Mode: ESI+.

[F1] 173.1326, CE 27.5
strong (>30%): 131.0857 [C10H11+ (loss of C3H6)] 158.1091 [C12H14+•] 173.1326 [C13H17+ (precursor)]
medium (5-30%): 91.0548 [C7H7+ (loss of C6H10)] 105.0703 [C8H9+ (loss of C5H8)] 117.0702 [C9H9+ (loss of C4H8)] 119.0858 [C9H11+ (loss of C4H6)] 129.0701 [C10H9+ (loss of C3H8)] 143.0856 [C11H11+ (loss of C2H6)] 144.0937 [C11H12+•] 145.1013 [C11H13+ (loss of C2H4)]
weak (<5%): 55.0551 [C4H7+] 83.0499 111.0446 115.0544 [C9H7+ (loss of C4H10)] 130.0780 133.1011 [C10H13+ (loss of C3H4)] 158.0731
Annotation: Composition C13H17+; not identified further.

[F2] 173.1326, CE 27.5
strong (>30%): 131.0856 [C10H11+ (loss of C3H6)] 158.1090 [C12H14+•] 173.1326 [C13H17+ (precursor)]
medium (5-30%): 55.0552 [C4H7+] 91.0548 [C7H7+ (loss of C6H10)] 105.0703 [C8H9+ (loss of C5H8)] 111.0444 119.0857 [C9H11+ (loss of C4H6)] 129.0699 [C10H9+ (loss of C3H8)] 143.0856 [C11H11+ (loss of C2H6)] 144.0934 145.1012 [C11H13+ (loss of C2H4)]
weak (<5%): 81.0706 [C6H9+ (loss of C7H8)] 83.0499 101.0601 117.0701 [C9H9+ (loss of C4H8)] 132.0890 155.0703
Annotation: Composition C13H17+; not identified further.

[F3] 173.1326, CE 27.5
strong (>30%): 131.0857 [C10H11+ (loss of C3H6)] 145.1012 [C11H13+ (loss of C2H4)] 158.1090 [C12H14+•] 173.1326 [C13H17+ (precursor)]
medium (5-30%): 55.0551 [C4H7+] 81.0706 [C6H9+ (loss of C7H8)] 83.0498 91.0548 [C7H7+ (loss of C6H10)] 105.0704 [C8H9+ (loss of C5H8)] 111.0445 117.0703 [C9H9+ (loss of C4H8)] 119.0858 [C9H11+ (loss of C4H6)] 129.0701 [C10H9+ (loss of C3H8)] 143.0856 [C11H11+ (loss of C2H6)] 144.0937 [C11H12+•]
weak (<5%): 101.0601 132.0890 155.0703
Annotation: Composition C13H17+; not identified further.

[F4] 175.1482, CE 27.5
strong (>30%): 119.0858 [C9H11+ (loss of C4H8)] 133.1012 [C10H13+ (loss of C3H6)] 175.1481 [C13H19+ (precursor)]
medium (5-30%): 55.0551 [C4H7+] 69.0706 [C5H9+] 81.0705 [C6H9+ (loss of C7H10)] 91.0548 [C7H7+ (loss of C6H12)] 93.0704 [C7H9+ (loss of C6H10)] 95.0860 [C7H11+ (loss of C6H8)] 105.0703 [C8H9+ (loss of C5H10)] 107.0859 [C8H11+ (loss of C5H8)] 131.0855 [C10H11+ (loss of C3H8)] 147.1168 [C11H15+ (loss of C2H4)]
weak (<5%): 79.0549 117.0700 134.1045 145.1012 [C11H13+ (loss of C2H6)]
Annotation: Composition C13H19+; not identified further.
Candidates for C13H20O [M+H-H2O]+, with the chance of each: 2,5,5-trimethyl-1,3,6,7-tetrahydronaphthalen-2-ol, CC1(O)CC=C2C(=CCCC2(C)C)C1 (12%); CC1=CC2=CC(O)CC(C)(C)C2CC1 (in silico) (3%); not listed (85%)

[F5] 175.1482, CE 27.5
strong (>30%): 81.0706 [C6H9+ (loss of C7H10)] 105.0703 [C8H9+ (loss of C5H10)] 119.0858 [C9H11+ (loss of C4H8)] 133.1013 [C10H13+ (loss of C3H6)] 175.1482 [C13H19+ (precursor)]
medium (5-30%): 55.0551 [C4H7+] 69.0707 [C5H9+] 79.0548 [C6H7+ (loss of C7H12)] 91.0548 [C7H7+ (loss of C6H12)] 93.0705 [C7H9+ (loss of C6H10)] 95.0861 [C7H11+ (loss of C6H8)] 107.0860 [C8H11+ (loss of C5H8)] 131.0856 [C10H11+ (loss of C3H8)] 145.1012 [C11H13+ (loss of C2H6)] 147.1169 [C11H15+ (loss of C2H4)]
weak (<5%): 67.0551 [C5H7+] 117.0699 [C9H9+ (loss of C4H10)] 134.1042
Annotation: Composition C13H19+; not identified further.
Candidates for C13H20O [M+H-H2O]+, with the chance of each: 2,5,5-trimethyl-1,3,6,7-tetrahydronaphthalen-2-ol, CC1(O)CC=C2C(=CCCC2(C)C)C1 (12%); CC1=CC2=CC(O)CC(C)(C)C2CC1 (in silico) (3%); not listed (85%)

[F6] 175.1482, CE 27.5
strong (>30%): 81.0706 [C6H9+ (loss of C7H10)] 95.0861 [C7H11+ (loss of C6H8)] 105.0703 [C8H9+ (loss of C5H10)] 119.0858 [C9H11+ (loss of C4H8)] 133.1013 [C10H13+ (loss of C3H6)] 175.1483 [C13H19+ (precursor)]
medium (5-30%): 55.0551 [C4H7+] 67.0551 [C5H7+] 69.0707 [C5H9+] 79.0549 [C6H7+ (loss of C7H12)] 91.0549 [C7H7+ (loss of C6H12)] 93.0705 [C7H9+ (loss of C6H10)] 107.0860 [C8H11+ (loss of C5H8)] 117.0702 [C9H9+ (loss of C4H10)] 131.0857 [C10H11+ (loss of C3H8)] 132.0936 145.1013 [C11H13+ (loss of C2H6)] 147.1167 [C11H15+ (loss of C2H4)]
Annotation: Composition C13H19+; not identified further.
Candidates for C13H20O [M+H-H2O]+, with the chance of each: 2,5,5-trimethyl-1,3,6,7-tetrahydronaphthalen-2-ol, CC1(O)CC=C2C(=CCCC2(C)C)C1 (12%); CC1=CC2=CC(O)CC(C)(C)C2CC1 (in silico) (3%); not listed (85%)

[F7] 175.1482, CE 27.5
strong (>30%): 81.0706 [C6H9+ (loss of C7H10)] 105.0703 [C8H9+ (loss of C5H10)] 119.0858 [C9H11+ (loss of C4H8)] 133.1013 [C10H13+ (loss of C3H6)] 175.1482 [C13H19+ (precursor)]
medium (5-30%): 55.0551 [C4H7+] 69.0306 69.0707 [C5H9+] 79.0549 [C6H7+ (loss of C7H12)] 91.0548 [C7H7+ (loss of C6H12)] 93.0705 [C7H9+ (loss of C6H10)] 95.0861 [C7H11+ (loss of C6H8)] 98.9845 107.0860 [C8H11+ (loss of C5H8)] 117.0701 [C9H9+ (loss of C4H10)] 131.0858 [C10H11+ (loss of C3H8)] 147.1169 [C11H15+ (loss of C2H4)] 157.1013
Annotation: Composition C13H19+; not identified further.
Candidates for C13H20O [M+H-H2O]+, with the chance of each: 2,5,5-trimethyl-1,3,6,7-tetrahydronaphthalen-2-ol, CC1(O)CC=C2C(=CCCC2(C)C)C1 (12%); CC1=CC2=CC(O)CC(C)(C)C2CC1 (in silico) (3%); not listed (85%)

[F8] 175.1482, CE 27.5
strong (>30%): 119.0857 [C9H11+ (loss of C4H8)] 133.1012 [C10H13+ (loss of C3H6)] 175.1482 [C13H19+ (precursor)]
medium (5-30%): 69.0706 [C5H9+] 81.0706 [C6H9+ (loss of C7H10)] 91.0547 [C7H7+ (loss of C6H12)] 105.0703 [C8H9+ (loss of C5H10)] 107.0860 [C8H11+ (loss of C5H8)] 131.0856 [C10H11+ (loss of C3H8)] 145.1012 [C11H13+ (loss of C2H6)] 147.1168 [C11H15+ (loss of C2H4)] 159.1166 [C12H15+ (loss of CH4)] 160.1248 [C12H16+•]
weak (<5%): 55.0551 [C4H7+] 79.0549 [C6H7+ (loss of C7H12)] 93.0704 [C7H9+ (loss of C6H10)] 95.0861 [C7H11+ (loss of C6H8)] 117.0698 [C9H9+ (loss of C4H10)]
Annotation: Composition C13H19+; not identified further.
Candidates for C13H20O [M+H-H2O]+, with the chance of each: 2,5,5-trimethyl-1,3,6,7-tetrahydronaphthalen-2-ol, CC1(O)CC=C2C(=CCCC2(C)C)C1 (12%); CC1=CC2=CC(O)CC(C)(C)C2CC1 (in silico) (3%); not listed (85%)

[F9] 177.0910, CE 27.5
strong (>30%): 177.0910 [C11H13O2+ (precursor)]
medium (5-30%): 91.0548 [C7H7+ (loss of C4H6O2)] 117.0702 [C9H9+ (loss of C2H4O2)] 162.0676 [C10H10O2+•]
weak (<5%): 79.0550 [C6H7+ (loss of C5H6O2)] 93.0704 [C7H9+ (loss of C4H4O2)] 105.0702 [C8H9+ (loss of C3H4O2)] 107.0859 [C8H11+ (loss of C3H2O2)] 115.0545 [C9H7+ (loss of C2H6O2)] 116.0624 [C9H8+•] 119.0494 [C8H7O+ (loss of C3H6O)] 121.0651 [C8H9O+ (loss of C3H4O)] 121.1014 [C9H13+ (loss of C2O2)] 133.0649 [C9H9O+ (loss of C2H4O)] 134.0728 [C9H10O+•] 144.0569 [C10H8O+•] 145.0650 [C10H9O+ (loss of CH4O)] 161.0595 [C10H9O2+ (loss of CH4)]
Annotation: Composition C11H13O2+; not identified further.

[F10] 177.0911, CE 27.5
strong (>30%): 177.0910 [C11H13O2+ (precursor)]
medium (5-30%): 91.0548 [C7H7+ (loss of C4H6O2)] 93.0704 [C7H9+ (loss of C4H4O2)] 95.0860 [C7H11+ (loss of C4H2O2)] 107.0860 [C8H11+ (loss of C3H2O2)] 117.0338 [C8H5O+ (loss of C3H8O)] 117.0702 [C9H9+ (loss of C2H4O2)] 121.1014 [C9H13+ (loss of C2O2)] 145.0284 162.0676 [C10H10O2+•]
weak (<5%): 79.0549 [C6H7+ (loss of C5H6O2)] 81.0705 [C6H9+ (loss of C5H4O2)] 89.0391 [C7H5+ (loss of C4H8O2)] 105.0703 [C8H9+ (loss of C3H4O2)] 115.0545 [C9H7+ (loss of C2H6O2)] 116.0625 [C9H8+•] 133.0648 [C9H9O+ (loss of C2H4O)] 134.0728 [C9H10O+•]
Annotation: Composition C11H13O2+; not identified further.

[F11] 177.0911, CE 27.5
strong (>30%): 177.0911 [C11H13O2+ (precursor)]
medium (5-30%): 89.0392 [C7H5+ (loss of C4H8O2)] 91.0548 [C7H7+ (loss of C4H6O2)] 93.0704 [C7H9+ (loss of C4H4O2)] 115.0545 [C9H7+ (loss of C2H6O2)] 117.0338 [C8H5O+ (loss of C3H8O)] 117.0702 [C9H9+ (loss of C2H4O2)] 121.0651 [C8H9O+ (loss of C3H4O)] 145.0285 145.0650 [C10H9O+ (loss of CH4O)] 149.0598 [C9H9O2+ (loss of C2H4)] 162.0676 [C10H10O2+•]
weak (<5%): 107.0496 [C7H7O+ (loss of C4H6O)] 107.0860 [C8H11+ (loss of C3H2O2)] 121.1014 [C9H13+ (loss of C2O2)] 133.0649 [C9H9O+ (loss of C2H4O)] 134.0728 [C9H10O+•] 162.0314
Annotation: Composition C11H13O2+; not identified further.

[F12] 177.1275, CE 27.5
strong (>30%): 121.0651 [C8H9O+ (loss of C4H8)]
medium (5-30%): 177.1275 [C12H17O+ (precursor)]
weak (<5%): 122.0684
Annotation: C12H17O+; most likely C12H16O as [M+H]+. No structure assigned.
Candidates for C12H16O [M+H]+, with the chance of each: 4-methyl-2-(3-methylbut-2-enyl)phenol, CC(C)=CCc1cc(C)ccc1O (18%); 3-methyl-4-(3-methylbut-2-enyl)phenol, CC(C)=CCc1ccc(O)cc1C (4%); 2-methyl-4-(3-methylbut-2-enyl)phenol, CC(C)=CCc1ccc(O)c(C)c1 (3%); not listed (75%)

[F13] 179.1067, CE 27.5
strong (>30%): 105.0703 [C8H9+ (loss of C3H6O2)] 133.1013 [C10H13+ (loss of CH2O2)]
medium (5-30%): 55.0551 [C4H7+] 67.0551 [C5H7+] 79.0549 [C6H7+] 81.0706 [C6H9+ (loss of C5H6O2)] 91.0548 [C7H7+ (loss of C4H8O2)] 93.0704 [C7H9+ (loss of C4H6O2)] 95.0861 [C7H11+ (loss of C4H4O2)] 107.0859 [C8H11+ (loss of C3H4O2)] 109.0654 [C7H9O+ (loss of C4H6O)] 119.0858 [C9H11+ (loss of C2H4O2)] 123.0807 [C8H11O+ (loss of C3H4O)] 131.0858 [C10H11+ (loss of CH4O2)] 137.0596 [C8H9O2+ (loss of C3H6)] 151.1118 [C10H15O+ (loss of CO)] 161.0962 [C11H13O+ (loss of H2O)] 179.1067 [C11H15O2+ (precursor)]
Annotation: Composition C11H15O2+; not identified further.

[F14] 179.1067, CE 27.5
strong (>30%): 105.0703 [C8H9+ (loss of C3H6O2)] 133.1013 [C10H13+ (loss of CH2O2)]
medium (5-30%): 79.0549 [C6H7+] 81.0706 [C6H9+ (loss of C5H6O2)] 91.0548 [C7H7+ (loss of C4H8O2)] 93.0704 [C7H9+ (loss of C4H6O2)] 95.0861 [C7H11+ (loss of C4H4O2)] 107.0860 [C8H11+ (loss of C3H4O2)] 119.0859 [C9H11+ (loss of C2H4O2)] 123.0808 [C8H11O+ (loss of C3H4O)] 123.1171 [C9H15+ (loss of C2O2)] 131.0858 [C10H11+ (loss of CH4O2)] 161.0962 [C11H13O+ (loss of H2O)] 179.1071 [C11H15O2+ (precursor)]
weak (<5%): 67.0551 [C5H7+] 151.1120
Annotation: Composition C11H15O2+; not identified further.

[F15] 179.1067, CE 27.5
strong (>30%): 91.0548 [C7H7+ (loss of C4H8O2)] 105.0703 [C8H9+ (loss of C3H6O2)] 107.0859 [C8H11+ (loss of C3H4O2)] 131.0856 [C10H11+ (loss of CH4O2)] 133.1013 [C10H13+ (loss of CH2O2)] 179.1067 [C11H15O2+ (precursor)]
medium (5-30%): 79.0549 [C6H7+] 81.0705 [C6H9+ (loss of C5H6O2)] 93.0704 [C7H9+ (loss of C4H6O2)] 95.0860 [C7H11+ (loss of C4H4O2)] 109.0652 [C7H9O+ (loss of C4H6O)] 116.0624 [C9H8+•] 119.0858 [C9H11+ (loss of C2H4O2)] 121.0650 [C8H9O+ (loss of C3H6O)] 137.0597 [C8H9O2+ (loss of C3H6)] 149.0962 [C10H13O+ (loss of CH2O)] 161.0599 161.0962 [C11H13O+ (loss of H2O)]
Annotation: C11H15O2+; most likely C11H14O2 as [M+H]+. No structure assigned.
Candidates, with the chance of each: Loliolide, CC1(C)CC(O)CC2(C)OC(=O)C=C12 as [M+H-H2O]+ (19%); 4a,7-dimethyl-6,8a-dihydro-5H-chromen-2-one, CC1=CC2OC(=O)C=CC2(C)CC1 as [M+H]+ (4%); not listed (77%)

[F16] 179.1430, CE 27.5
strong (>30%): 81.0706 [C6H9+ (loss of C6H10O)] 93.0704 [C7H9+ (loss of C5H10O)] 95.0861 [C7H11+ (loss of C5H8O)] 105.0703 [C8H9+ (loss of C4H10O)] 119.0858 [C9H11+ (loss of C3H8O)] 121.1014 [C9H13+ (loss of C3H6O)] 123.0807 [C8H11O+ (loss of C4H8)] 137.0598 161.1326 [C12H17+ (loss of H2O)] 179.1431 [C12H19O+ (precursor)]
medium (5-30%): 67.0551 [C5H7+] 79.0549 [C6H7+] 91.0548 [C7H7+ (loss of C5H12O)] 107.0859 [C8H11+ (loss of C4H8O)] 109.0652 [C7H9O+ (loss of C5H10)] 109.1015 [C8H13+ (loss of C4H6O)] 133.1013 [C10H13+ (loss of C2H6O)] 137.0961 [C9H13O+ (loss of C3H6)]
Annotation: Composition C12H19O+; not identified further.

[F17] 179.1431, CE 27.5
strong (>30%): 55.0551 [C4H7+] 67.0551 [C5H7+] 79.0549 [C6H7+] 81.0705 [C6H9+ (loss of C6H10O)] 83.0498 [C5H7O+ (loss of C7H12)] 91.0548 [C7H7+ (loss of C5H12O)] 93.0704 [C7H9+ (loss of C5H10O)] 95.0861 [C7H11+ (loss of C5H8O)] 97.0654 [C6H9O+ (loss of C6H10)] 119.0857 [C9H11+ (loss of C3H8O)] 179.1431 [C12H19O+ (precursor)]
medium (5-30%): 69.0707 [C5H9+] 81.0342 [C5H5O+ (loss of C7H14)] 83.0861 [C6H11+ (loss of C6H8O)] 105.0704 [C8H9+ (loss of C4H10O)] 109.1016 [C8H13+ (loss of C4H6O)] 133.1014 [C10H13+ (loss of C2H6O)] 161.1327 [C12H17+ (loss of H2O)]
Annotation: Composition C12H19O+; not identified further.

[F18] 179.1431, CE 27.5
strong (>30%): 81.0706 [C6H9+ (loss of C6H10O)] 95.0861 [C7H11+ (loss of C5H8O)] 123.0807 [C8H11O+ (loss of C4H8)] 151.1118 [C10H15O+ (loss of C2H4)] 179.1431 [C12H19O+ (precursor)]
medium (5-30%): 55.0551 [C4H7+] 67.0551 [C5H7+] 69.0707 [C5H9+] 83.0498 [C5H7O+ (loss of C7H12)] 93.0704 [C7H9+ (loss of C5H10O)] 105.0703 [C8H9+ (loss of C4H10O)] 107.0859 [C8H11+ (loss of C4H8O)] 109.0652 [C7H9O+ (loss of C5H10)] 109.1015 [C8H13+ (loss of C4H6O)] 119.0858 [C9H11+ (loss of C3H8O)] 121.1014 [C9H13+ (loss of C3H6O)] 133.1013 [C10H13+ (loss of C2H6O)] 161.1325 [C12H17+ (loss of H2O)]
Annotation: Composition C12H19O+; not identified further.

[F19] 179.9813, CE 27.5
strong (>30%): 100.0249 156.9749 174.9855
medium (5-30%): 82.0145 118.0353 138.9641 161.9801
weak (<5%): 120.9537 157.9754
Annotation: No confident match or formula.

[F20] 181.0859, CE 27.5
strong (>30%): 148.0519 [C9H8O2+•] 181.0859 [C10H13O3+ (precursor)]
medium (5-30%): 79.0550 [C6H7+] 81.0706 [C6H9+] 91.0548 [C7H7+ (loss of C3H6O3)] 93.0705 [C7H9+ (loss of C3H4O3)] 107.0496 [C7H7O+ (loss of C3H6O2)] 107.0859 [C8H11+ (loss of C2H2O3)] 121.1014 137.0598 [C8H9O2+ (loss of C2H4O)] 138.0677 [C8H10O2+•] 151.0390 [C8H7O3+ (loss of C2H6)] 163.1483
weak (<5%): 95.0497 [C6H7O+ (loss of C4H6O2)] 95.0861 [C7H11+ (loss of C3H2O3)] 98.9758 109.0653 [C7H9O+ (loss of C3H4O2)] 123.0445 [C7H7O2+ (loss of C3H6O)]
Annotation: Composition C10H13O3+; not identified further.

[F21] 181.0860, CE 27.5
strong (>30%): 103.0548 [C8H7+ (loss of C2H6O3)] 107.0496 [C7H7O+ (loss of C3H6O2)] 121.0651 [C8H9O+ (loss of C2H4O2)]
medium (5-30%): 79.0550 [C6H7+] 91.0549 [C7H7+ (loss of C3H6O3)] 93.0705 [C7H9+ (loss of C3H4O3)] 105.0704 [C8H9+ (loss of C2H4O3)] 131.0493 [C9H7O+ (loss of CH6O2)] 135.0806 [C9H11O+ (loss of CH2O2)] 148.0520 [C9H8O2+•] 149.0599 [C9H9O2+ (loss of CH4O)] 163.0389 163.0755 [C10H11O2+ (loss of H2O)] 181.0858 [C10H13O3+ (precursor)]
weak (<5%): 57.0344 [C3H5O+] 95.0498 124.0524
Annotation: Composition C10H13O3+; not identified further.

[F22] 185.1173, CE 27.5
strong (>30%): 79.0550 [C6H7+] 93.0705 [C7H9+ (loss of C3H8O3)] 107.0860 [C8H11+ (loss of C2H6O3)] 121.1015 [C9H13+ (loss of CH2O2 + H2O)] 139.1118 [C9H15O+ (loss of CH2O2)] 167.1068 [C10H15O2+ (loss of H2O)]
medium (5-30%): 67.0551 [C5H7+] 69.0707 [C5H9+] 81.0706 [C6H9+] 91.0548 [C7H7+ (loss of C3H10O3)] 95.0861 [C7H11+ (loss of C3H6O3)] 97.0654 [C6H9O+ (loss of C4H8O2)] 105.0703 [C8H9+ (loss of C2H8O3)] 111.0445 [C6H7O2+ (loss of C4H10O)] 111.1172 [C8H15+ (loss of C2H2O3)] 125.0599 [C7H9O2+ (loss of C3H8O)] 149.0962 [C10H13O+ (loss of 2 H2O)] 185.1174 [C10H17O3+ (precursor)]
Annotation: Composition C10H17O3+; not identified further.

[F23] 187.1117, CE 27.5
strong (>30%): 172.0883 [C12H12O+•] 187.1118 [C13H15O+ (precursor)]
medium (5-30%): 91.0548 [C7H7+ (loss of C6H8O)] 105.0703 [C8H9+ (loss of C5H6O)] 117.0702 [C9H9+ (loss of C4H6O)] 119.0858 [C9H11+ (loss of C4H4O)] 129.0700 [C10H9+ (loss of C3H6O)] 131.0857 [C10H11+ (loss of C3H4O)] 144.0935 [C11H12+•] 158.0727 [C11H10O+•] 159.0806 [C11H11O+ (loss of C2H4)] 159.1169 [C12H15+ (loss of CO)]
weak (<5%): 141.0700 [C11H9+ (loss of C2H6O)] 145.0649 [C10H9O+ (loss of C3H6)] 154.0777 157.0649 [C11H9O+ (loss of C2H6)] 169.1013 [C13H13+ (loss of H2O)] 171.0805 [C12H11O+ (loss of CH4)]
Annotation: Composition C13H15O+; not identified further.

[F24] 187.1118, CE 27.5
strong (>30%): 159.1169 [C12H15+ (loss of CO)] 187.1118 [C13H15O+ (precursor)]
medium (5-30%): 105.0704 [C8H9+ (loss of C5H6O)] 119.0858 [C9H11+ (loss of C4H4O)] 129.0700 [C10H9+ (loss of C3H6O)] 131.0857 [C10H11+ (loss of C3H4O)] 144.0935 [C11H12+•] 145.1014 [C11H13+ (loss of C2H2O)] 172.0883 [C12H12O+•]
weak (<5%): 81.0705 [C6H9+] 91.0547 [C7H7+ (loss of C6H8O)] 117.0703 [C9H9+ (loss of C4H6O)] 128.0621 130.0787 143.0857 [C11H11+ (loss of C2H4O)] 157.1013 [C12H13+ (loss of CH2O)] 159.0810 [C11H11O+ (loss of C2H4)] 169.1014 [C13H13+ (loss of H2O)]
Annotation: Composition C13H15O+; not identified further.

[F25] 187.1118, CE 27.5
strong (>30%): 159.1169 [C12H15+ (loss of CO)] 172.0883 [C12H12O+•] 187.1118 [C13H15O+ (precursor)]
medium (5-30%): 105.0702 [C8H9+ (loss of C5H6O)] 119.0859 [C9H11+ (loss of C4H4O)] 129.0701 [C10H9+ (loss of C3H6O)] 131.0858 [C10H11+ (loss of C3H4O)] 144.0935 [C11H12+•] 145.1013 [C11H13+ (loss of C2H2O)] 154.0779 157.0649 [C11H9O+ (loss of C2H6)] 169.1013 [C13H13+ (loss of H2O)]
weak (<5%): 88.0223 117.0702 [C9H9+ (loss of C4H6O)] 141.0698 143.0859 173.0919
Annotation: Composition C13H15O+; not identified further.

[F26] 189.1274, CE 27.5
strong (>30%): 156.0934 [C12H12+•] 171.1168 [C13H15+ (loss of H2O)] 189.1274 [C13H17O+ (precursor)]
medium (5-30%): 69.0343 [C4H5O+] 91.0548 [C7H7+ (loss of C6H10O)] 105.0703 [C8H9+ (loss of C5H8O)] 119.0857 [C9H11+ (loss of C4H6O)] 131.0856 [C10H11+ (loss of C3H6O)] 133.1010 [C10H13+ (loss of C3H4O)] 141.0698 [C11H9+ (loss of C2H8O)] 143.0852 [C11H11+ (loss of C2H6O)] 145.1011 [C11H13+ (loss of C2H4O)] 147.0802 [C10H11O+ (loss of C3H6)] 147.1168 [C11H15+ (loss of C2H2O)] 159.0806 [C11H11O+ (loss of C2H6)] 159.1166 [C12H15+ (loss of CH2O)] 161.0961 [C11H13O+ (loss of C2H4)] 174.1041 [C12H14O+•]
Annotation: Composition C13H17O+; not identified further.

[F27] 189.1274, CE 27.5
strong (>30%): 119.0858 [C9H11+ (loss of C4H6O)] 147.1169 [C11H15+ (loss of C2H2O)] 156.0935 [C12H12+•] 171.1169 [C13H15+ (loss of H2O)] 189.1274 [C13H17O+ (precursor)]
medium (5-30%): 69.0343 [C4H5O+] 91.0546 [C7H7+ (loss of C6H10O)] 105.0702 [C8H9+ (loss of C5H8O)] 130.0777 [C10H10+•] 131.0856 [C10H11+ (loss of C3H6O)] 133.1013 [C10H13+ (loss of C3H4O)] 141.0697 [C11H9+ (loss of C2H8O)] 143.0855 [C11H11+ (loss of C2H6O)] 145.1013 [C11H13+ (loss of C2H4O)] 147.0805 [C10H11O+ (loss of C3H6)] 159.0804 [C11H11O+ (loss of C2H6)] 159.1172 [C12H15+ (loss of CH2O)] 174.1035 [C12H14O+•]
Annotation: Composition C13H17O+; not identified further.

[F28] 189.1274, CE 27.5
strong (>30%): 119.0857 [C9H11+ (loss of C4H6O)] 156.0934 [C12H12+•] 171.1168 [C13H15+ (loss of H2O)] 189.1273 [C13H17O+ (precursor)]
medium (5-30%): 91.0548 [C7H7+ (loss of C6H10O)] 105.0702 [C8H9+ (loss of C5H8O)] 128.0623 [C10H8+•] 129.0701 [C10H9+ (loss of C3H8O)] 131.0857 [C10H11+ (loss of C3H6O)] 133.1013 [C10H13+ (loss of C3H4O)] 145.1011 [C11H13+ (loss of C2H4O)] 147.0806 [C10H11O+ (loss of C3H6)] 147.1168 [C11H15+ (loss of C2H2O)] 159.0806 [C11H11O+ (loss of C2H6)] 161.0598 161.0961 [C11H13O+ (loss of C2H4)] 174.0677 174.1040 [C12H14O+•]
Annotation: Composition C13H17O+; not identified further.

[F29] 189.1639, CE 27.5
strong (>30%): 81.0706 [C6H9+] 95.0861 [C7H11+ (loss of C7H10)] 105.0703 [C8H9+ (loss of C6H12)] 119.0858 [C9H11+ (loss of C5H10)] 133.1013 [C10H13+ (loss of C4H8)] 147.1169 [C11H15+ (loss of C3H6)] 189.1639 [C14H21+ (precursor)]
medium (5-30%): 55.0551 [C4H7+] 67.0551 [C5H7+] 69.0707 [C5H9+] 79.0549 [C6H7+] 91.0548 [C7H7+ (loss of C7H14)] 93.0704 [C7H9+ (loss of C7H12)] 107.0860 [C8H11+ (loss of C6H10)] 109.1016 [C8H13+ (loss of C6H8)] 121.1015 [C9H13+ (loss of C5H8)] 131.0857 [C10H11+ (loss of C4H10)] 161.1326 [C12H17+ (loss of C2H4)]
Annotation: Composition C14H21+; not identified further.

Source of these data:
Species named by the depositors: Schisandra chinensis
MS platform: Q Exactive
Title: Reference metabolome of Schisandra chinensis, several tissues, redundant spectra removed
